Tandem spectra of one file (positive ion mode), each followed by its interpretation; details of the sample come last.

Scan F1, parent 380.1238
> {70.0658, 46} (C4H8N+)
> {72.0813, 46} (C4H10N+)
> {84.0815, 61} (C5H10N+)
> {88.9719, 44}
> {187.1452, 79}
> {263.0815, 999} (C16H11N2O2+ (loss of C4H7NO3))
> {276.3272, 51}
> {281.0922, 386} (C16H13N2O3+ (loss of C4H5NO2))
> {282.0948, 68}
> {309.0872, 692} (C17H13N2O4+ (loss of C3H5NO))
> {310.0899, 70}
> {380.1239, 423} (C20H18N3O5+ precursor)
-> Likely formula C20H17N3O5 ([M+H]+, ion C20H18N3O5+). Estimated probability 0.96. Observed at 262 s.
Chance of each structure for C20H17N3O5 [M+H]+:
- 0.20 CC(NC(=O)c1cc2c([nH]c3ccccc32)c(-c2ccc(CO)o2)n1)C(=O)O (in silico)
- 0.80 other

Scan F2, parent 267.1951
> {67.0550, 130} (C5H7+)
> {69.0704, 141} (C5H9+ (loss of C11H18O3))
> {79.0549, 125} (C6H7+ (loss of C10H20O3))
> {81.0705, 250} (C6H9+ (loss of C10H18O3))
> {83.0861, 295} (C6H11+ (loss of C10H16O3))
> {91.0548, 153} (C7H7+ (loss of C9H20O3))
> {93.0704, 217} (C7H9+ (loss of C9H18O3))
> {95.0861, 234} (C7H11+ (loss of C9H16O3))
> {97.1018, 98} (C7H13+ (loss of C9H14O3))
> {107.0859, 188} (C8H11+ (loss of C8H16O3))
> {109.1014, 113} (C8H13+ (loss of C8H14O3))
> {111.0809, 85} (C7H11O+ (loss of C9H16O2))
> {119.0857, 224} (C9H11+ (loss of C7H16O3))
> {121.1014, 566} (C9H13+ (loss of C7H14O3))
> {123.0443, 904} (C7H7O2+ (loss of C9H20O))
> {123.0804, 141} (C8H11O+ (loss of C8H16O2))
> {133.1014, 325} (C10H13+ (loss of C6H14O3))
> {135.0805, 131} (C9H11O+ (loss of C7H16O2))
> {135.1169, 271} (C10H15+ (loss of C6H12O3))
> {137.0962, 678} (C9H13O+ (loss of C7H14O2))
> {139.1111, 84} (C9H15O+ (loss of C7H12O2))
> {147.1168, 215} (C11H15+ (loss of C5H12O3))
> {149.0596, 203}
> {149.0962, 136} (C10H13O+ (loss of C6H14O2))
> {151.1118, 459} (C10H15O+ (loss of C6H12O2))
> {153.0912, 87} (C9H13O2+ (loss of C7H14O))
> {163.0752, 234}
> {203.1796, 126} (C15H23+ (loss of CH2O2 + H2O))
> {213.1631, 275}
> {215.1190, 121}
> {221.1535, 102} (C14H21O2+ (loss of C2H6O))
> {231.1745, 337} (C16H23O+ (loss of 2 H2O))
> {249.1484, 451}
> {249.1849, 999} (C16H25O2+ (loss of H2O))
> {250.1885, 89}
> {267.1946, 392} (C16H27O3+ precursor)
-> Ion formula C16H27O3+; adduct and structure open. Estimated probability 1.00. Observed at 267 s.

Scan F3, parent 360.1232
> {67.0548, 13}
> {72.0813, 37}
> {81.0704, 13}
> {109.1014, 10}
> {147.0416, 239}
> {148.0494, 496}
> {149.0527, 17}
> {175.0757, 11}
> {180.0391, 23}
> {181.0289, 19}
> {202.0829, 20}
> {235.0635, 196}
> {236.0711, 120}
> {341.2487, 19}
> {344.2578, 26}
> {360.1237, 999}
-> No confident match or formula. Observed at 274 s.

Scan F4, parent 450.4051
> {72.0816, 107} (C4H10N+)
> {93.0706, 42} (C7H9+)
> {100.0761, 843} (C5H10NO+)
> {171.1496, 86} (C9H19N2O+)
> {320.2942, 186} (C21H38NO+ (loss of C6H14N2O))
> {334.3087, 107}
> {340.9701, 51}
> {433.3767, 80}
> {450.4056, 999} (C27H52N3O2+ precursor)
-> Likely formula C27H51N3O2 ([M+H]+, ion C27H52N3O2+). Estimated probability 0.86. Observed at 357 s.
Chance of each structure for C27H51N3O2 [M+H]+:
- 0.14 CCCCCC=CCC=CCCCCCCCC(=O)NCCCCNCCCNC(C)=O (in silico)
- 0.86 other

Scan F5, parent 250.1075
> {55.0550, 46} (C4H7+ (loss of C9H9NO4))
> {70.0657, 18} (C4H8N+ (loss of C9H8O4))
> {72.0816, 19} (C4H10N+ (loss of C9H6O4))
> {73.9769, 13}
> {81.0341, 30} (C5H5O+ (loss of C8H11NO3))
> {83.0500, 15} (C5H7O+ (loss of C8H9NO3))
> {84.0814, 30} (C5H10N+ (loss of C8H6O4))
> {94.0654, 22} (C6H8N+ (loss of C7H8O4))
> {95.0860, 14} (C7H11+ (loss of C6H5NO4))
> {101.0601, 66} (C5H9O2+ (loss of C8H7NO2))
> {107.0860, 20} (C8H11+ (loss of C5H5NO4))
> {121.1015, 18} (C9H13+ (loss of C4H3NO4))
> {122.0601, 62} (C7H8NO+ (loss of C6H8O3))
> {133.0998, 15}
> {134.0976, 17} (C9H12N+ (loss of C4H4O4))
> {150.0551, 108} (C8H8NO2+ (loss of C5H8O2))
> {151.8619, 16}
> {176.1073, 22} (C11H14NO+ (loss of C2H2O3))
> {189.0547, 35} (C11H9O3+ (loss of C2H7NO))
> {194.1174, 29} (C11H16NO2+ (loss of C2O2))
> {201.9778, 17}
> {204.1023, 57} (C12H14NO2+ (loss of CH2O2))
> {208.1355, 16}
> {222.1123, 341} (C12H16NO3+ (loss of CO))
> {232.0968, 26} (C13H14NO3+ (loss of H2O))
> {250.1073, 999} (C13H16NO4+ precursor)
-> Ion formula C13H16NO4+; adduct and structure open. Estimated probability 1.00. Observed at 200 s.

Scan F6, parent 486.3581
> {67.0551, 67} (C5H7+)
> {69.9114, 77}
> {72.0817, 69} (C4H10N+)
> {80.9487, 395}
> {84.0812, 70} (C5H10N+)
> {86.0969, 820} (C5H12N+)
> {95.0859, 216} (C7H11+)
> {101.8728, 74}
> {107.0857, 141} (C8H11+)
> {109.1015, 155} (C8H13+)
> {113.8625, 81}
> {113.9657, 76}
> {132.1021, 999} (C6H14NO2+)
> {141.1620, 78}
> {147.1179, 116} (C11H15+)
> {159.1155, 100}
> {161.1327, 143} (C12H17+)
> {173.1324, 120} (C13H17+)
> {177.1272, 85} (C12H17O+)
> {183.9295, 77}
> {187.1471, 96}
> {199.1486, 127} (C15H19+)
> {319.2392, 112}
> {337.2528, 243} (C24H33O+ (loss of C6H15NO3))
> {404.6912, 88}
> {427.2470, 195}
> {436.6880, 84}
> {463.2366, 791}
> {464.2405, 117}
> {468.3445, 116}
> {486.3556, 106} (C30H48NO4+ precursor)
-> Ion formula C30H48NO4+; adduct and structure open. Estimated probability 0.98. Observed at 289 s.

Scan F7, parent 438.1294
> {70.0658, 75} (C4H8N+)
> {84.0813, 62} (C5H10N+)
> {86.0972, 68}
> {95.0857, 49} (C7H11+)
> {116.0706, 41} (C5H10NO2+)
> {123.0551, 38}
> {124.0391, 47} (C6H6NO2+)
> {193.9465, 37}
> {195.1374, 58}
> {263.0811, 999} (C16H11N2O2+ (loss of C6H9NO5))
> {264.0847, 85}
> {273.2514, 40}
> {281.0924, 470} (C16H13N2O3+ (loss of C6H7NO4))
> {309.0865, 624} (C17H13N2O4+ (loss of C5H7NO3))
> {438.1306, 306} (C22H20N3O7+ precursor)
-> Likely formula C22H19N3O7 ([M+H]+, ion C22H20N3O7+). Estimated probability 0.92. Observed at 240 s.
Chance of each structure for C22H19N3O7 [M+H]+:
- 0.21 O=C(O)CCC(NC(=O)c1cc2c([nH]c3ccccc32)c(-c2ccc(CO)o2)n1)C(=O)O (in silico)
- 0.79 other

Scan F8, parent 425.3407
> {67.0550, 129} (C5H7+)
> {81.0704, 599} (C6H9+)
> {93.0703, 254} (C7H9+)
> {95.0859, 999} (C7H11+)
> {105.0702, 330} (C8H9+)
> {107.0859, 610} (C8H11+)
> {109.1015, 537} (C8H13+)
> {119.0857, 588} (C9H11+)
> {121.1014, 465} (C9H13+)
> {123.1173, 222} (C9H15+)
> {131.0853, 129} (C10H11+)
> {133.1012, 572} (C10H13+)
> {135.1169, 328} (C10H15+)
> {145.1010, 407} (C11H13+)
> {147.1168, 635} (C11H15+)
> {149.1328, 398} (C11H17+)
> {157.1012, 151}
> {159.1167, 807} (C12H15+)
> {161.1326, 606} (C12H17+)
> {163.1481, 470} (C12H19+)
> {171.1167, 194} (C13H15+)
> {173.1323, 416} (C13H17+)
> {175.1479, 440} (C13H19+)
> {177.1638, 226} (C13H21+)
> {185.1325, 203}
> {187.1479, 377} (C14H19+)
> {189.1636, 655} (C14H21+)
> {201.1632, 367} (C15H21+)
> {203.1436, 167}
> {203.1793, 147} (C15H23+)
> {205.1585, 330} (C14H21O+)
> {207.1741, 350} (C14H23O+)
> {219.1744, 380} (C15H23O+)
> {259.2047, 130}
> {407.3358, 328}
> {425.3452, 763} (C29H45O2+ precursor)
-> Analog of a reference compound (CC(=CCCC(C)C1CCC2(C)C3=CCC4C(C)(C)C(=O)CCC4(C)C3CCC12C)C(=O)O); mass difference -30.0106, -CH2O. (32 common, 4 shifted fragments) That gives C29H44O2 ([M+H]+). The link is tentative. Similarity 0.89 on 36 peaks. Observed at 299 s.

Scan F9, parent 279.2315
> {57.0706, 73} (C4H9+)
> {67.0549, 722} (C5H7+)
> {69.0706, 146} (C5H9+)
> {70.0658, 116}
> {71.0862, 58} (C5H11+)
> {79.0548, 75} (C6H7+)
> {81.0704, 999} (C6H9+ (loss of C12H22O2))
> {83.0860, 99} (C6H11+ (loss of C12H20O2))
> {85.0653, 59} (C5H9O+ (loss of C13H22O))
> {85.1017, 97} (C6H13+ (loss of C12H18O2))
> {93.0703, 128} (C7H9+ (loss of C11H22O2))
> {95.0860, 868} (C7H11+ (loss of C11H20O2))
> {97.1016, 63} (C7H13+ (loss of C11H18O2))
> {99.0807, 59} (C6H11O+ (loss of C12H20O))
> {107.0858, 140} (C8H11+ (loss of C10H20O2))
> {109.1015, 332} (C8H13+ (loss of C10H18O2))
> {113.0964, 125} (C7H13O+ (loss of C11H18O))
> {121.1014, 118} (C9H13+ (loss of C9H18O2))
> {123.1170, 274} (C9H15+ (loss of C9H16O2))
> {131.0856, 87} (C10H11+ (loss of C8H20O2))
> {133.1014, 80} (C10H13+ (loss of C8H18O2))
> {135.1171, 102} (C10H15+ (loss of C8H16O2))
> {137.1326, 180} (C10H17+ (loss of C8H14O2))
> {147.1170, 88} (C11H15+ (loss of C7H16O2))
> {149.0232, 54}
> {149.0955, 50} (C10H13O+ (loss of C8H18O))
> {149.1326, 96} (C11H17+ (loss of C7H14O2))
> {151.1485, 74} (C11H19+ (loss of C7H12O2))
> {159.1169, 99}
> {163.1113, 81} (C11H15O+ (loss of C7H16O))
> {163.1481, 53} (C12H19+ (loss of C6H12O2))
> {173.1324, 132}
> {195.1388, 55}
> {215.1205, 50}
> {261.2218, 82} (C18H29O+ (loss of H2O))
> {279.2320, 502} (C18H31O2+ precursor)
-> [M+H-H2O]+ of FA 18:2;O, C18H32O3; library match, given at the level the spectrum supports. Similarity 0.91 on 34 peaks. Observed at 278 s.

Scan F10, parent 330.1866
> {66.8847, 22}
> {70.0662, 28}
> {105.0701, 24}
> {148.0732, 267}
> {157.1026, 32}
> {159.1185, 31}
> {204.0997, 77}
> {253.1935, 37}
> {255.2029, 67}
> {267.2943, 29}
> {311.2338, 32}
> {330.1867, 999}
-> No confident match or formula. Observed at 246 s.

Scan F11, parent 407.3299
> {81.0704, 284} (C6H9+)
> {93.0702, 136} (C7H9+)
> {95.0859, 504} (C7H11+)
> {105.0701, 227} (C8H9+)
> {107.0859, 248} (C8H11+)
> {109.1017, 269} (C8H13+)
> {119.0857, 367} (C9H11+)
> {121.1015, 212} (C9H13+)
> {123.1173, 93} (C9H15+)
> {125.0961, 125} (C8H13O+)
> {131.0855, 166} (C10H11+)
> {133.1012, 340} (C10H13+)
> {135.1169, 159} (C10H15+)
> {145.1010, 289} (C11H13+)
> {147.1169, 319} (C11H15+)
> {149.1323, 144} (C11H17+)
> {157.1012, 160} (C12H13+)
> {159.1165, 360} (C12H15+)
> {161.1324, 226} (C12H17+)
> {163.1480, 95} (C12H19+)
> {171.1166, 116} (C13H15+)
> {173.1329, 250} (C13H17+)
> {175.1478, 207} (C13H19+)
> {185.1328, 123} (C14H17+)
> {187.1482, 358} (C14H19+)
> {189.1638, 352} (C14H21+)
> {199.1482, 162} (C15H19+)
> {201.1639, 235} (C15H21+)
> {205.1587, 123} (C14H21O+)
> {211.1483, 110} (C16H19+ (loss of C13H24O))
> {213.1630, 168}
> {215.1788, 159}
> {335.2363, 120} (C24H31O+ (loss of C5H12))
> {353.2465, 284}
> {389.3202, 162} (C29H41+ (loss of H2O))
> {407.3321, 999} (C29H43O+ precursor)
-> Ion formula C29H43O+; adduct and structure open. Estimated probability 0.95. Observed at 300 s.

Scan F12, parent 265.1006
> {69.0706, 58} (C5H9+ (loss of C8H8N2O2S))
> {70.0658, 168} (C4H8N+ (loss of C9H9NO2S))
> {72.0815, 68} (C4H10N+ (loss of C9H7NO2S))
> {79.0545, 75} (C6H7+ (loss of C7H10N2O2S))
> {81.0705, 93} (C6H9+ (loss of C7H8N2O2S))
> {84.0814, 139} (C5H10N+ (loss of C8H7NO2S))
> {97.0653, 402} (C6H9O+ (loss of C7H8N2OS))
> {109.0764, 54} (C6H9N2+ (loss of C7H8O2S))
> {116.0710, 89} (C5H10NO2+ (loss of C8H7NS))
> {120.0809, 152} (C8H10N+ (loss of C5H7NO2S))
> {121.0848, 93}
> {125.0600, 683} (C7H9O2+ (loss of C6H8N2S))
> {133.1547, 60}
> {141.0482, 803} (C6H9N2S+ (loss of C7H8O2))
> {163.0506, 102} (C8H7N2O2+ (loss of C5H10S))
> {163.0754, 76} (C10H11O2+ (loss of C3H6N2S))
> {164.1432, 131}
> {177.0546, 122}
> {195.1846, 59}
> {219.1123, 60} (C12H15N2O2+ (loss of CH2S))
> {265.1019, 999} (C13H17N2O2S+ precursor)
-> Ion formula C13H17N2O2S+; adduct and structure open. Estimated probability 0.91. Observed at 199 s.

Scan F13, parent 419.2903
> {67.0549, 169} (C5H7+)
> {69.0706, 120} (C5H9+)
> {70.0658, 165} (C4H8N+)
> {72.0814, 292} (C4H10N+)
> {79.0547, 142} (C6H7+)
> {81.0706, 93} (C6H9+)
> {84.0811, 120} (C5H10N+)
> {86.0970, 144} (C5H12N+)
> {93.0703, 128} (C7H9+)
> {95.0860, 136} (C7H11+)
> {105.0704, 113} (C8H9+)
> {107.0858, 139} (C8H11+)
> {109.1014, 132} (C8H13+)
> {114.0913, 647} (C6H12NO+)
> {115.0868, 92} (C5H11N2O+)
> {120.0810, 90} (C8H10N+)
> {121.1015, 291} (C9H13+)
> {131.1180, 323} (C6H15N2O+)
> {147.0805, 251} (C10H11O+)
> {151.0756, 93} (C9H11O2+)
> {159.1172, 102} (C12H15+)
> {163.0755, 163} (C10H11O2+)
> {169.1011, 149} (C13H13+)
> {173.0962, 180} (C12H13O+)
> {175.0759, 166} (C11H11O2+)
> {180.1013, 166}
> {183.1166, 137} (C14H15+)
> {189.0903, 125}
> {201.0910, 83} (C13H13O2+)
> {225.1633, 226} (C17H21+ (loss of C7H18N2O4))
> {243.1743, 142} (C17H23O+ (loss of C7H16N2O3))
> {253.1578, 287}
> {271.1692, 244} (C18H23O2+ (loss of C6H16N2O2))
> {342.2438, 194} (C22H32NO2+ (loss of C2H7NO2))
> {401.2790, 543}
> {419.2888, 999} (C24H39N2O4+ precursor)
-> Ion formula C24H39N2O4+; adduct and structure open. Estimated probability 0.97. Observed at 240 s.

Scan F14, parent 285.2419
> {57.0342, 121} (C3H5O+)
> {57.0706, 233} (C4H9+)
> {57.9708, 55}
> {69.0703, 79} (C5H9+)
> {71.0862, 292} (C5H11+)
> {81.0704, 120} (C6H9+)
> {85.1017, 160} (C6H13+)
> {92.0024, 72}
> {95.0861, 212} (C7H11+ (loss of C10H22O3))
> {109.1017, 115} (C8H13+ (loss of C9H20O3))
> {133.1016, 86} (C10H13+ (loss of C7H20O3))
> {199.8299, 88}
> {285.2424, 999} (C17H33O3+ precursor)
-> Ion formula C17H33O3+; adduct and structure open. Class: Glycerolipids. Estimated probability 1.00. Observed at 335 s.

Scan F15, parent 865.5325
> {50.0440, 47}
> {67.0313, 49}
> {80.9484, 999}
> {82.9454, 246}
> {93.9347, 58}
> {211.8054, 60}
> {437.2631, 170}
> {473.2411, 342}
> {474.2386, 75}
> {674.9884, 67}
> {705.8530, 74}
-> Unassigned. Observed at 346 s.

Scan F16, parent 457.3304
> {81.0704, 347} (C6H9+)
> {93.0704, 231} (C7H9+)
> {95.0859, 759} (C7H11+)
> {105.0703, 229} (C8H9+)
> {107.0858, 548} (C8H11+)
> {109.1015, 372} (C8H13+)
> {119.0856, 554} (C9H11+)
> {121.1013, 398} (C9H13+)
> {133.1012, 413} (C10H13+)
> {135.1167, 280} (C10H15+)
> {145.1011, 429} (C11H13+)
> {147.1168, 477} (C11H15+)
> {149.1324, 312} (C11H17+)
> {159.1167, 441} (C12H15+)
> {161.1324, 495} (C12H17+)
> {163.1480, 412} (C12H19+)
> {171.1166, 260} (C13H15+)
> {173.1324, 613} (C13H17+)
> {175.1481, 626} (C13H19+)
> {185.1327, 312} (C14H17+)
> {187.1480, 999} (C14H19+)
> {189.1636, 542} (C14H21+)
> {193.1586, 239}
> {199.1479, 384} (C15H19+)
> {201.1639, 586} (C15H21+)
> {203.1794, 175} (C15H23+)
> {205.1586, 210} (C14H21O+)
> {213.1641, 187} (C16H21+)
> {219.1738, 179}
> {227.1790, 395}
> {233.1532, 612} (C15H21O2+)
> {259.1691, 175}
> {273.1845, 191}
> {421.3102, 282} (C29H41O2+ (loss of 2 H2O))
> {439.3199, 396} (C29H43O3+ (loss of H2O))
> {457.3304, 480} (C29H45O4+ precursor)
-> Level 3: related to the [M+H]+ ion of Platanic acid, CC(=O)C1CCC2(C(=O)O)CCC3(C)C(CCC4C5(C)CCC(O)C(C)(C)C5CCC43C)C12, with -H2 (-2.0157 Da). 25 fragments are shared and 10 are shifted. Formula C29H44O4, [M+H]+. Probably two fewer hydrogens (one more ring or double bond); the site is not known. Treat the relationship as a lead only. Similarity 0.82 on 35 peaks. Observed at 298 s.

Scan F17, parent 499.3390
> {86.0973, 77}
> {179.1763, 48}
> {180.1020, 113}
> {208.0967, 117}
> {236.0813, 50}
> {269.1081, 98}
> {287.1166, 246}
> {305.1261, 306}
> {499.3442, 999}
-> No confident match or formula. Observed at 265 s.

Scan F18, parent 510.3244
> {61.0114, 154} (C2H5S+)
> {78.0378, 726} (C2H8NS+)
> {81.0705, 49} (C6H9+)
> {85.0653, 79} (C5H9O+)
> {95.0860, 139} (C7H11+)
> {103.0216, 536} (C4H7OS+)
> {109.1017, 69} (C8H13+)
> {120.0479, 999} (C4H10NOS+)
> {145.1014, 76} (C11H13+)
> {147.1168, 108} (C11H15+)
> {149.1323, 55} (C11H17+)
> {157.1011, 59} (C12H13+)
> {159.1168, 226} (C12H15+)
> {160.0794, 107} (C7H14NOS+)
> {161.1323, 131} (C12H17+)
> {173.1326, 109} (C13H17+)
> {175.1477, 79} (C13H19+)
> {177.1263, 55}
> {199.1482, 83} (C15H19+)
> {202.0897, 79} (C9H16NO2S+)
> {209.1328, 97} (C16H17+)
> {223.1492, 65} (C17H19+)
> {227.1790, 74} (C17H23+)
> {319.2404, 231}
> {337.2534, 321}
> {338.2550, 54}
> {355.2631, 93} (C24H35O2+ (loss of C4H13NO3S))
> {414.2820, 438} (C26H40NOS+ (loss of C2H8O4))
> {432.2932, 413} (C26H42NO2S+ (loss of C2H6O3))
> {433.2928, 63}
> {450.3016, 215}
> {456.2934, 121} (C28H42NO2S+ (loss of 3 H2O))
> {457.3064, 48}
> {474.3038, 219} (C28H44NO3S+ (loss of 2 H2O))
> {492.3157, 97} (C28H46NO4S+ (loss of H2O))
> {510.3183, 65}
-> Likely formula C28H47NO5S ([M+H]+, ion C28H48NO5S+). Estimated probability 0.95. Observed at 283 s.
Chance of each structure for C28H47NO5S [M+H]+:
- 0.15 CC(=O)SCCNC(=O)CCC(C)C1CCC2C3C(O)C(O)C4CC(O)CCC4(C)C3CCC12C (in silico)
- 0.05 CC(=O)NCCSC(=O)CCC(C)C1CCC2C3C(O)C(O)C4CC(O)CCC4(C)C3CCC12C (in silico)
- 0.80 other

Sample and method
Organism or sample type: Rattus norvegicus
Instrument: Q Exactive
Preparation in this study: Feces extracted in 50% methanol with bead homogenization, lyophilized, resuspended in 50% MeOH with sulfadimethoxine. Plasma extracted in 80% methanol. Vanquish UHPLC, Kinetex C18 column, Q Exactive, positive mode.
Extract: methanol-water methanol-water (1:1)
Latitude and longitude as deposited: 42.06 N, 87.67 W
Material: feces
Method: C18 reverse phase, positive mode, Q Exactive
Treatment: prebiotic diet (GOS and polydextrose)
Time: time point 1
Strain: Sprague Dawley
Title: ONR Primary - Stool and Plasma
